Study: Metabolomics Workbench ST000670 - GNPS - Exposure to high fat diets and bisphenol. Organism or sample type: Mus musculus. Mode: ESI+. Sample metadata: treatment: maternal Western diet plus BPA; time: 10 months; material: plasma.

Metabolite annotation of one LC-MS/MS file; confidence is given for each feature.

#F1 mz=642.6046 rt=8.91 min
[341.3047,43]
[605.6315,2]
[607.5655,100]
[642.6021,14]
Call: Level 3: DG 18:0_18:0 | C39H76O5 | [M+NH4]+.
Peak formulas, by exact mass: 341.3047 C21H41O3+; 607.5655 C39H75O4+ (loss of H2O + NH3); 642.6021 C39H80NO5+ (precursor)

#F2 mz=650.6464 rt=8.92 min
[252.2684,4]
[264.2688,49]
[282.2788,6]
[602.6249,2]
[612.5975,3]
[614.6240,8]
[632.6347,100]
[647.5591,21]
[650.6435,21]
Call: Cer 18:1;O2/24:0, C42H83NO3, [M+H]+; ceramide by its class-specific fragments.
Peak formulas, by exact mass: 264.2688 C18H34N+; 282.2788 C18H36NO+; 614.6240 C42H80NO+ (loss of 2 H2O); 632.6347 C42H82NO2+ (loss of H2O); 650.6435 C42H84NO3+ (precursor)

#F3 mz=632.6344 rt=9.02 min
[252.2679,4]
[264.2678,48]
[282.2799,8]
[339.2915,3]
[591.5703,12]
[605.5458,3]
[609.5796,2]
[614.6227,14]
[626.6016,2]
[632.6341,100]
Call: Ion formula C42H82NO2+; adduct and structure open. Class: Sphingolipids. Estimated probability 0.99.
Peak formulas, by exact mass: 252.2679 C17H34N+; 264.2678 C18H34N+; 282.2799 C18H36NO+; 614.6227 C42H80NO+ (loss of H2O); 632.6341 C42H82NO2+ (precursor)

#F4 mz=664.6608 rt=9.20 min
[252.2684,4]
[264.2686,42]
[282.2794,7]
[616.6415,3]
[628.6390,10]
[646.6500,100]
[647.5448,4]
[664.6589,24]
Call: Head-group and chain ions give ceramide: Cer 18:1;O2/25:0, C43H85NO3, [M+H]+.
Peak formulas, by exact mass: 264.2686 C18H34N+; 282.2794 C18H36NO+; 628.6390 C43H82NO+ (loss of 2 H2O); 646.6500 C43H84NO2+ (loss of H2O); 664.6589 C43H86NO3+ (precursor)

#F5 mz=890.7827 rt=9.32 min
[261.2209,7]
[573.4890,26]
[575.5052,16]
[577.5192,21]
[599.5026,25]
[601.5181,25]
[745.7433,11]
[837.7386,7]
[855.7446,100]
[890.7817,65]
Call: Likely formula C55H100O7 ([M+NH4]+, ion C55H104NO7+). Class: Glycerolipids. Estimated probability 0.99.
Peak formulas, by exact mass: 261.2209 C18H29O+; 573.4890 C37H65O4+; 575.5052 C37H67O4+; 577.5192 C37H69O4+; 601.5181 C39H69O4+; 745.7433 C50H97O3+ (loss of C5H7NO4); 837.7386 C55H97O5+ (loss of 2 H2O + NH3); 855.7446 C55H99O6+ (loss of H2O + NH3); 890.7817 C55H104NO7+ (precursor)
